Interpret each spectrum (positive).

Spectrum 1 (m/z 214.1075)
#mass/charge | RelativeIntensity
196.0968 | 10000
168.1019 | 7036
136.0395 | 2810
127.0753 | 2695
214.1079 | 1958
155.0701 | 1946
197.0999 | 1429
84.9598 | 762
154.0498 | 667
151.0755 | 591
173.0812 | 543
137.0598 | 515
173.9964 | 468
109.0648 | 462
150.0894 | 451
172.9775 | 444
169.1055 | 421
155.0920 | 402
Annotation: Composition C10H16NO4+; not identified further. (p = 1.00). Observed at 1.1 min.
Assigned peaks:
- 109.0648 C7H9O+
- 127.0753 C7H11O2+ (C3H5NO2 lost)
- 136.0395 C7H6NO2+ (C3H10O2 lost)
- 137.0598 C8H9O2+ (C2H7NO2 lost)
- 151.0755 C9H11O2+ (CH5NO2 lost)
- 154.0498 C7H8NO3+ (C3H8O lost)
- 155.0701 C8H11O3+ (C2H5NO lost)
- 168.1019 C9H14NO2+ (CH2O2 lost)
- 173.0812 C8H13O4+ (C2H3N lost)
- 196.0968 C10H14NO3+ (H2O lost)
- 214.1079 precursor

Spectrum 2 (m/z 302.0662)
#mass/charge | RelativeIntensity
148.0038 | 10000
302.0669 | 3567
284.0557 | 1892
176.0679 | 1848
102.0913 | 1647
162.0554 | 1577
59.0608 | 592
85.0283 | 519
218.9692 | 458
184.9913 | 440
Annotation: Likely formula C10H17NO6S ([M+Na]+, ion C10H17NNaO6S+). (p = 0.95). Observed at 0.8 min.
Assigned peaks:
- 85.0283 C4H5O2+
- 102.0913 C5H12NO+
- 162.0554 C9H8NO2+
- 176.0679 C8H11NNaO2+
- 184.9913 C7H5O4S+
- 284.0557 C10H15NNaO5S+ (H2O lost)
- 302.0669 precursor

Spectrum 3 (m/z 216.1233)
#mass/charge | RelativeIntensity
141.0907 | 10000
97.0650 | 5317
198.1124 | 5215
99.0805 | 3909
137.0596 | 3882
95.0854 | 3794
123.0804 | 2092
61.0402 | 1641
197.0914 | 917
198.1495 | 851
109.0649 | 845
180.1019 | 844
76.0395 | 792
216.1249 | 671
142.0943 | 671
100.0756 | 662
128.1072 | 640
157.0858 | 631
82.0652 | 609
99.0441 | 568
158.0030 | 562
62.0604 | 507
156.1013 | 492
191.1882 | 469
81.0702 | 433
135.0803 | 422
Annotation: Likely formula C10H17NO4 ([M+H]+, ion C10H18NO4+). (p = 0.91). Observed at 1.2 min.
Chance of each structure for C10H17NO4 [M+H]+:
- 2-[3-(oxan-2-yl)propanoylamino]acetic acid, O=C(O)CNC(=O)CCC1CCCCO1, p=8%
- none of these, p=92%
Assigned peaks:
- 62.0604 C2H8NO+
- 76.0395 C2H6NO2+
- 81.0702 C6H9+
- 82.0652 C5H8N+
- 95.0854 C7H11+
- 97.0650 C6H9O+
- 99.0441 C5H7O2+
- 99.0805 C6H11O+
- 100.0756 C5H10NO+
- 109.0649 C7H9O+
- 123.0804 C8H11O+ (C2H7NO3 lost)
- 128.1072 C7H14NO+ (C3H4O3 lost)
- 135.0803 C9H11O+ (CH7NO3 lost)
- 137.0596 C8H9O2+ (C2H9NO2 lost)
- 141.0907 C8H13O2+ (C2H5NO2 lost)
- 156.1013 C8H14NO2+ (C2H4O2 lost)
- 157.0858 C8H13O3+ (C2H5NO lost)
- 180.1019 C10H14NO2+ (2 H2O lost)
- 198.1124 C10H16NO3+ (H2O lost)
- 216.1249 precursor

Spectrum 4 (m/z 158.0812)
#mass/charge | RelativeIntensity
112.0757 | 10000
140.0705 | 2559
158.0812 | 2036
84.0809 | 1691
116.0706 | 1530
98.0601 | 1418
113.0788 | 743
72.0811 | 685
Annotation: Composition C7H12NO3+; not identified further. (p = 1.00). Observed at 0.7 min.
Assigned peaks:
- 72.0811 C4H10N+ (C3H2O3 lost)
- 84.0809 C5H10N+ (C2H2O3 lost)
- 98.0601 C5H8NO+ (C2H4O2 lost)
- 112.0757 C6H10NO+ (CH2O2 lost)
- 116.0706 C5H10NO2+ (C2H2O lost)
- 140.0705 C7H10NO2+ (H2O lost)
- 158.0812 precursor

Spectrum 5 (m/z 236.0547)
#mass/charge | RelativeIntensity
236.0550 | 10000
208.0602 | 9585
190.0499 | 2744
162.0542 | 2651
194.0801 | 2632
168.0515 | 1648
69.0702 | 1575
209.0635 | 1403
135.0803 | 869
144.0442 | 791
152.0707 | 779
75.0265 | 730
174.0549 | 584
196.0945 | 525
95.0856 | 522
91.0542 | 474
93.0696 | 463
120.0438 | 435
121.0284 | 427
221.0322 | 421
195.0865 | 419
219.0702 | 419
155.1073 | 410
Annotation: Likely formula C11H9NO5 ([M+H]+, ion C11H10NO5+). (p = 0.91). Observed at 1.4 min.
Assigned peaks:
- 91.0542 C7H7+
- 120.0438 C7H6NO+
- 121.0284 C7H5O2+
- 144.0442 C9H6NO+ (C2H4O4 lost)
- 152.0707 C8H10NO2+ (C3O3 lost)
- 162.0542 C9H8NO2+ (C2H2O3 lost)
- 174.0549 C10H8NO2+ (CH2O3 lost)
- 190.0499 C10H8NO3+ (CH2O2 lost)
- 208.0602 C10H10NO4+ (CO lost)
- 236.0550 precursor

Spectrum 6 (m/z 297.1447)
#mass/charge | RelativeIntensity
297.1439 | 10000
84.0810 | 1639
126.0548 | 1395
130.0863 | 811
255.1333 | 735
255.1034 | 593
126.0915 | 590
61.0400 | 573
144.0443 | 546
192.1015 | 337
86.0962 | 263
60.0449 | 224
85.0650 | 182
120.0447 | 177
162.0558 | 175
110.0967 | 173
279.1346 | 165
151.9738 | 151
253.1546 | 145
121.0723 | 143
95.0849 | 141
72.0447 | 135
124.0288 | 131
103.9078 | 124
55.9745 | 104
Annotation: Likely formula C14H20N2O5 ([M+H]+, ion C14H21N2O5+). (p = 0.91). Observed at 1.4 min.
Chance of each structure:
- CC(=O)NC(CCCCn1ccc(=O)c(O)c1C)C(=O)O as [M+H]+ (in silico), p=7%
- CC(=O)NC(CCCC[n+]1cc(O)cc(CO)c1)C(=O)O as [M]+, p=6%
- CC(=O)NC(CCCCn1cc(O)c(=O)cc1C)C(=O)O as [M+H]+ (in silico), p=5%
- none of these, p=82%
Assigned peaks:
- 60.0449 C2H6NO+
- 72.0447 C3H6NO+
- 84.0810 C5H10N+
- 85.0650 C5H9O+
- 86.0962 C5H12N+
- 95.0849 C7H11+
- 110.0967 C7H12N+
- 120.0447 C7H6NO+
- 126.0548 C6H8NO2+
- 126.0915 C7H12NO+
- 130.0863 C6H12NO2+
- 144.0443 C9H6NO+
- 162.0558 C9H8NO2+
- 192.1015 C11H14NO2+
- 253.1546 C13H21N2O3+ (CO2 lost)
- 255.1333 C12H19N2O4+ (C2H2O lost)
- 279.1346 C14H19N2O4+ (H2O lost)
- 297.1439 precursor

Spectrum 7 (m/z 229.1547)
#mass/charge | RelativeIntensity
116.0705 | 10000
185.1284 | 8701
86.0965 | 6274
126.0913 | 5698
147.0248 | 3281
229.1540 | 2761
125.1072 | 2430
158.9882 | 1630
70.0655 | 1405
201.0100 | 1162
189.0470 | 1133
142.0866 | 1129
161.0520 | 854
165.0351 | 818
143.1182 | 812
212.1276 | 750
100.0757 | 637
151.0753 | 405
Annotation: Likely formula C11H20N2O3 ([M+H]+, ion C11H21N2O3+). (p = 0.92). Observed at 0.8 min.
Chance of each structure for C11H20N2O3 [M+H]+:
- H-Ile-Pro-OH, CCC(C)C(N)C(=O)N1CCCC1C(=O)O, p=7%
- Leucylproline, CC(C)CC(N)C(=O)N1CCCC1C(=O)O, p=5%
- none of these, p=88%
Assigned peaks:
- 70.0655 C4H8N+
- 86.0965 C5H12N+
- 100.0757 C5H10NO+
- 116.0705 C5H10NO2+
- 125.1072 C7H13N2+
- 126.0913 C7H12NO+
- 142.0866 C7H12NO2+ (C4H9NO lost)
- 143.1182 C7H15N2O+ (C4H6O2 lost)
- 151.0753 C9H11O2+ (C2H10N2O lost)
- 185.1284 C9H17N2O2+ (C2H4O lost)
- 212.1276 C11H18NO3+ (NH3 lost)
- 229.1540 precursor

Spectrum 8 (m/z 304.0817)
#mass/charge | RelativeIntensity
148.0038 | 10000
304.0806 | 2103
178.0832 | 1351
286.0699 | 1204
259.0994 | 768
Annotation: Likely formula C10H19NO6S ([M+Na]+, ion C10H19NNaO6S+). (p = 0.93). Observed at 1.0 min.
Chance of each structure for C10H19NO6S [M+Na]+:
- O=C(O)CCCCCCC(=O)NCCS(=O)(=O)O (in silico), p=14%
- none of these, p=86%
Assigned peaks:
- 178.0832 C8H13NNaO2+
- 304.0806 precursor

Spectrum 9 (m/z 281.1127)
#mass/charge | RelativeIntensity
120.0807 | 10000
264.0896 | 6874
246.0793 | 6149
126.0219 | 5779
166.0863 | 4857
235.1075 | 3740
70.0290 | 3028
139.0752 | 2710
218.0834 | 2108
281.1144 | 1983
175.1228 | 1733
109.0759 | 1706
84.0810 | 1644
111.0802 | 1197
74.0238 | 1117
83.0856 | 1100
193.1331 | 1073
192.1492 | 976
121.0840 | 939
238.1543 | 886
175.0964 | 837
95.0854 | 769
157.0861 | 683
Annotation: Likely formula C13H16N2O5 ([M+H]+, ion C13H17N2O5+). (p = 0.98). Observed at 1.1 min.
Chance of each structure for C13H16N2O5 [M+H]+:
- Asp-Phe, NC(CC(=O)O)C(=O)NC(Cc1ccccc1)C(=O)O, p=9%
- beta-aspartyl-phenylalanine, NC(CC(=O)NC(Cc1ccccc1)C(=O)O)C(=O)O, p=5%
- none of these, p=86%
Assigned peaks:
- 70.0290 C3H4NO+
- 74.0238 C2H4NO2+
- 83.0856 C6H11+
- 84.0810 C5H10N+
- 95.0854 C7H11+
- 109.0759 C6H9N2+
- 111.0802 C7H11O+
- 120.0807 C8H10N+
- 139.0752 C8H11O2+
- 157.0861 C8H13O3+
- 166.0863 C9H12NO2+
- 175.1228 C11H15N2+
- 193.1331 C11H17N2O+ (C2O4 lost)
- 235.1075 C12H15N2O3+ (CH2O2 lost)
- 281.1144 precursor

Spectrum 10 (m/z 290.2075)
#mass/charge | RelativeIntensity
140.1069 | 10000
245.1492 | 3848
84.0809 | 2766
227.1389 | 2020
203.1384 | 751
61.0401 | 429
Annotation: Tentative composition C13H28N3O4+. (p = 0.79). Observed at 0.8 min.
Assigned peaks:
- 84.0809 C5H10N+
- 140.1069 C8H14NO+
- 203.1384 C9H19N2O3+ (C4H9NO lost)
- 227.1389 C11H19N2O3+ (C2H9NO lost)
- 245.1492 C11H21N2O4+ (C2H7N lost)

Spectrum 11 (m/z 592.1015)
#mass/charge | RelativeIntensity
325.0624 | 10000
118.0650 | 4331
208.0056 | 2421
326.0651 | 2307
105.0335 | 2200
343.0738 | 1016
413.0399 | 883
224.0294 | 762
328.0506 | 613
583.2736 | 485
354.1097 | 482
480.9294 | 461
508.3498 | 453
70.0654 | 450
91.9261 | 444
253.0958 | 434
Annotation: Unknown. Observed at 1.4 min.

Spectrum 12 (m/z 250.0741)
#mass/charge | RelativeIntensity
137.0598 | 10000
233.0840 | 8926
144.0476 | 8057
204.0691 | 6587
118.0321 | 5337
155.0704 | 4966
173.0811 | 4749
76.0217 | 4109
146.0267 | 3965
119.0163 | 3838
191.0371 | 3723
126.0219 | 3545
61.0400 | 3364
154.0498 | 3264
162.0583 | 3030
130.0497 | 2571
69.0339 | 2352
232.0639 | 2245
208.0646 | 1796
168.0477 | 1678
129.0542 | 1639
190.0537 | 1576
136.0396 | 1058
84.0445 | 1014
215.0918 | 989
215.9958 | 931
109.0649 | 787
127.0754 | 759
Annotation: Likely formula C9H15NO5S ([M+H]+, ion C9H16NO5S+). (p = 0.96). Observed at 1.0 min.
Chance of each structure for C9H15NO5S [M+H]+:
- CC(=O)NC(CSCC(C)C(=O)O)C(=O)O, p=15%
- 3-[(2R)-2-acetamido-2-carboxyethyl]sulfanylbutanoic acid, CC(=O)NC(CSC(C)CC(=O)O)C(=O)O, p=10%
- none of these, p=75%
Assigned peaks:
- 69.0339 C4H5O+
- 76.0217 C2H6NS+
- 84.0445 C4H6NO+
- 109.0649 C7H9O+
- 118.0321 C4H8NOS+
- 119.0163 C4H7O2S+
- 126.0219 C2H8NO3S+
- 127.0754 C7H11O2+
- 129.0542 C6H9O3+
- 130.0497 C5H8NO3+
- 136.0396 C7H6NO2+
- 137.0598 C8H9O2+
- 144.0476 C6H10NOS+
- 146.0267 C5H8NO2S+
- 154.0498 C7H8NO3+ (C2H8O2S lost)
- 155.0704 C8H11O3+ (CH5NO2S lost)
- 162.0583 C6H12NO2S+ (C3H4O3 lost)
- 168.0477 C8H10NOS+ (CH6O4 lost)
- 173.0811 C8H13O4+ (CH3NOS lost)
- 190.0537 C7H12NO3S+ (C2H4O2 lost)
- 191.0371 C7H11O4S+ (C2H5NO lost)
- 204.0691 C8H14NO3S+ (CH2O2 lost)
- 208.0646 C7H14NO4S+ (C2H2O lost)
- 232.0639 C9H14NO4S+ (H2O lost)

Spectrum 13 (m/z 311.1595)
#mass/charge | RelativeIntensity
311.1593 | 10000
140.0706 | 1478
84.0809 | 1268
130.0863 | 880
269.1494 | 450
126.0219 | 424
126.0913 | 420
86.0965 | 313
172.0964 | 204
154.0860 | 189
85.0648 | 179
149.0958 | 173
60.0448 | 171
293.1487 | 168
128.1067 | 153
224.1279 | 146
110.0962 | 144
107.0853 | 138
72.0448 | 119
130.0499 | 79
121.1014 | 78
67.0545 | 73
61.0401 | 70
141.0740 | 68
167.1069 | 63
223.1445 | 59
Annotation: Likely formula C15H22N2O5 ([M+H]+, ion C15H23N2O5+). Likely class: Carboxylic acids and derivatives. (p = 0.96). Observed at 1.0 min.
Chance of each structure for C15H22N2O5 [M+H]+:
- COc1cn(CCCCC(NC(C)=O)C(=O)O)c(C)cc1=O (in silico), p=7%
- CCc1c(O)c(=O)ccn1CCCCC(NC(C)=O)C(=O)O (in silico), p=3%
- none of these, p=90%
Assigned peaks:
- 60.0448 C2H6NO+
- 67.0545 C5H7+
- 72.0448 C3H6NO+
- 84.0809 C5H10N+
- 85.0648 C5H9O+
- 86.0965 C5H12N+
- 107.0853 C8H11+
- 110.0962 C7H12N+
- 121.1014 C9H13+
- 126.0913 C7H12NO+
- 128.1067 C7H14NO+
- 130.0499 C5H8NO3+
- 130.0863 C6H12NO2+
- 140.0706 C7H10NO2+
- 149.0958 C10H13O+
- 154.0860 C8H12NO2+
- 167.1069 C10H15O2+
- 172.0964 C8H14NO3+
- 223.1445 C12H19N2O2+ (C3H4O3 lost)
- 224.1279 C12H18NO3+ (C3H5NO2 lost)
- 269.1494 C13H21N2O4+ (C2H2O lost)
- 293.1487 C15H21N2O4+ (H2O lost)
- 311.1593 precursor

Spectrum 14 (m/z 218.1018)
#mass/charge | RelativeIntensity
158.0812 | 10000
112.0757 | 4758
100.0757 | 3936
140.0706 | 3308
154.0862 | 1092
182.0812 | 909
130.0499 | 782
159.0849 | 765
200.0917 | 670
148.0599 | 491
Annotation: Likely formula C9H15NO5 ([M+H]+, ion C9H16NO5+). (p = 0.80). Observed at 0.7 min.
Assigned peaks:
- 100.0757 C5H10NO+
- 112.0757 C6H10NO+
- 130.0499 C5H8NO3+ (C4H8O2 lost)
- 140.0706 C7H10NO2+ (C2H6O3 lost)
- 148.0599 C5H10NO4+ (C4H6O lost)
- 154.0862 C8H12NO2+ (CH2O2 + H2O lost)
- 158.0812 C7H12NO3+ (C2H4O2 lost)
- 182.0812 C9H12NO3+ (2 H2O lost)
- 200.0917 C9H14NO4+ (H2O lost)

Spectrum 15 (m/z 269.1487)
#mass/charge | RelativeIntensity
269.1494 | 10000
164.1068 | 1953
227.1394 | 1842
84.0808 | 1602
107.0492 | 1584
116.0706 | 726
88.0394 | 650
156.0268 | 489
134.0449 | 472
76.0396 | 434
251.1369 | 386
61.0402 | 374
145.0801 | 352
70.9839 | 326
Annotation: Tentative composition C13H21N2O4+. (p = 0.75). Observed at 0.8 min.
Chance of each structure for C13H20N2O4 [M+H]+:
- CC(=O)NC(CCCCNCc1ccco1)C(=O)O, p=33%
- none of these, p=67%
Assigned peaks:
- 76.0396 C2H6NO2+
- 84.0808 C5H10N+
- 88.0394 C3H6NO2+
- 107.0492 C7H7O+
- 116.0706 C5H10NO2+
- 134.0449 C4H8NO4+
- 164.1068 C10H14NO+
- 227.1394 C11H19N2O3+ (C2H2O lost)
- 269.1494 precursor

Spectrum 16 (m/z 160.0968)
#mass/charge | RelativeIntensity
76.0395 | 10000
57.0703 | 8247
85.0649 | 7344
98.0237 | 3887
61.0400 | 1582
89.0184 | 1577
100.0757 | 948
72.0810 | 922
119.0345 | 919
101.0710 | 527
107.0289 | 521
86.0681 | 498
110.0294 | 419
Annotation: Likely formula C7H13NO3 ([M+H]+, ion C7H14NO3+). Likely class: Carboxylic acids and derivatives. (p = 0.95). Observed at 1.0 min.
Chance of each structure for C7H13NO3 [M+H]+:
- Gly-C5:0, CCCCC(=O)NCC(=O)O, p=20%
- Isovalerylglycine, CC(C)CC(=O)NCC(=O)O, p=8%
- none of these, p=72%
Assigned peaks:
- 57.0703 C4H9+
- 72.0810 C4H10N+ (C3H4O3 lost)
- 76.0395 C2H6NO2+ (C5H8O lost)
- 85.0649 C5H9O+ (C2H5NO2 lost)
- 98.0237 C4H4NO2+ (C3H10O lost)
- 100.0757 C5H10NO+ (C2H4O2 lost)

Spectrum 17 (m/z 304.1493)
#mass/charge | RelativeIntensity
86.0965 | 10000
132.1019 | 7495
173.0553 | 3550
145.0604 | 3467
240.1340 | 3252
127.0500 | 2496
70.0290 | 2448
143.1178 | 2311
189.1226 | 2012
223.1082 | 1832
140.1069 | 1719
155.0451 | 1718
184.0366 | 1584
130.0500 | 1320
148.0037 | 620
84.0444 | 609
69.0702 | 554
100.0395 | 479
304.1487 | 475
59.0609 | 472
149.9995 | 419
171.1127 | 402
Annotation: Likely formula C12H21N3O6 ([M+H]+, ion C12H22N3O6+). Likely class: Polypeptides. (p = 0.96). Observed at 0.7 min.
Chance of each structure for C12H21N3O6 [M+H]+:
- Asp-Gly-Leu, CC(C)CC(NC(=O)CNC(=O)C(N)CC(=O)O)C(=O)O, p=16%
- Asp-Gly-Ile, CCC(C)C(NC(=O)CNC(=O)C(N)CC(=O)O)C(=O)O, p=9%
- none of these, p=75%
Assigned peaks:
- 59.0609 C2H7N2+
- 69.0702 C5H9+
- 70.0290 C3H4NO+
- 84.0444 C4H6NO+
- 86.0965 C5H12N+
- 100.0395 C4H6NO2+
- 127.0500 C5H7N2O2+
- 130.0500 C5H8NO3+
- 132.1019 C6H14NO2+
- 140.1069 C8H14NO+
- 143.1178 C7H15N2O+
- 145.0604 C5H9N2O3+
- 155.0451 C6H7N2O3+
- 171.1127 C8H15N2O2+
- 173.0553 C6H9N2O4+
- 184.0366 C8H8O5+•
- 189.1226 C8H17N2O3+
- 223.1082 C11H15N2O3+ (CH7NO3 lost)
- 240.1340 C11H18N3O3+ (CH2O2 + H2O lost)
- 304.1487 precursor

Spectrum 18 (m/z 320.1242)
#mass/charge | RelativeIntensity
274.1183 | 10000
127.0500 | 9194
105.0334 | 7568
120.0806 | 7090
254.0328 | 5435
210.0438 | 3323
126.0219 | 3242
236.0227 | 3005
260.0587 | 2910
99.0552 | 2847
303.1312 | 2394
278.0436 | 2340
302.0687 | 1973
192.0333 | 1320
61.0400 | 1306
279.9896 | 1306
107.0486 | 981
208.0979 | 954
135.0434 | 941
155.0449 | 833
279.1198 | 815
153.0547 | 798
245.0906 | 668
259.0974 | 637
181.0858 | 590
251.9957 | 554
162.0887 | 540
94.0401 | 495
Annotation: Likely formula C15H17N3O5 ([M+H]+, ion C15H18N3O5+). (p = 0.91). Observed at 1.5 min.
Assigned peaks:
- 94.0401 C4H4N3+
- 99.0552 C4H7N2O+
- 105.0334 C7H5O+
- 107.0486 C7H7O+
- 120.0806 C8H10N+
- 127.0500 C5H7N2O2+
- 135.0434 C8H7O2+
- 153.0547 C8H9O3+
- 155.0449 C6H7N2O3+
- 181.0858 C10H13O3+
- 208.0979 C11H14NO3+
- 245.0906 C13H13N2O3+ (C2H5NO2 lost)
- 274.1183 C14H16N3O3+ (CH2O2 lost)

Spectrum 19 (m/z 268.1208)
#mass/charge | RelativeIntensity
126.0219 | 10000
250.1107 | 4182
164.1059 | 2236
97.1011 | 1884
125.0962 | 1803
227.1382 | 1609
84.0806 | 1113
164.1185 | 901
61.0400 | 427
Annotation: Likely formula C10H21NO5S ([M+H]+, ion C10H22NO5S+). (p = 0.94). Observed at 0.9 min.
Assigned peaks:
- 84.0806 C5H10N+
- 97.1011 C7H13+
- 125.0962 C8H13O+
- 126.0219 C2H8NO3S+
- 250.1107 C10H20NO4S+ (H2O lost)

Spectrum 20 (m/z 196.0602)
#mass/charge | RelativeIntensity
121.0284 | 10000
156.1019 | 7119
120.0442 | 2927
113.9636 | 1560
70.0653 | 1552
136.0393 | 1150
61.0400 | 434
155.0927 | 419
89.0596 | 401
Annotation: Likely formula C9H9NO4 ([M+H]+, ion C9H10NO4+). (p = 0.98). Observed at 0.9 min.
Assigned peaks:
- 120.0442 C7H6NO+ (C2H4O3 lost)
- 121.0284 C7H5O2+ (C2H5NO2 lost)
- 136.0393 C7H6NO2+ (C2H4O2 lost)

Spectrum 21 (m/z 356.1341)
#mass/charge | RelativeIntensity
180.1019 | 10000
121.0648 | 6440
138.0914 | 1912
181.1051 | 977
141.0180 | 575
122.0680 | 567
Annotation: Likely formula C16H21NO8 ([M+H]+, ion C16H22NO8+). Likely class: Organooxygen compounds. (p = 1.00). Observed at 0.8 min.
Chance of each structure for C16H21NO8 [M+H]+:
- CC(=O)NCCc1ccc(OC2OC(C(=O)O)C(O)C(O)C2O)cc1 (in silico), p=21%
- none of these, p=79%
Assigned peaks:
- 121.0648 C8H9O+
- 138.0914 C8H12NO+
- 141.0180 C6H5O4+
- 180.1019 C10H14NO2+

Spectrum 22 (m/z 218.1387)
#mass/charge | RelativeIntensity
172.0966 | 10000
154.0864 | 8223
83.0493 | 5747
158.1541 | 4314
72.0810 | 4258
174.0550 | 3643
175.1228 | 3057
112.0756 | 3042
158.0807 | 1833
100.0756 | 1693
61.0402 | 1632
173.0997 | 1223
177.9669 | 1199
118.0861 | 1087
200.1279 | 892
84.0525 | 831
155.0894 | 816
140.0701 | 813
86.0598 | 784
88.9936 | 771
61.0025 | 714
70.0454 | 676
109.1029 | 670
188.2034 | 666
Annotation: Composition C10H20NO4+; not identified further. (p = 1.00). Observed at 1.0 min.
Assigned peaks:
- 72.0810 C4H10N+
- 83.0493 C5H7O+
- 86.0598 C4H8NO+
- 100.0756 C5H10NO+
- 112.0756 C6H10NO+
- 118.0861 C5H12NO2+
- 140.0701 C7H10NO2+ (C3H10O2 lost)
- 154.0864 C8H12NO2+ (C2H8O2 lost)
- 158.0807 C7H12NO3+ (C3H8O lost)
- 172.0966 C8H14NO3+ (C2H6O lost)
- 200.1279 C10H18NO3+ (H2O lost)

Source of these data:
Organism or sample type: Rattus norvegicus
Mass spectrometer: Q Exactive
Study design: Rat plasma and urine were profiled by untargeted LC-MS/MS to study gut microbiome metabolites that are cleared by renal organic anion transporters. The runs include plasma and urine samples from rats, blanks, standard mixes, resuspension solvent and wash runs.
Preparation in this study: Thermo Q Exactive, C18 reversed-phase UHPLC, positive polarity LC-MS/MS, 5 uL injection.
Method: C18 RP-UHPLC, Q Exactive, positive mode
Material: urine
Tags: Urine, Plasma, metabolomics
Repository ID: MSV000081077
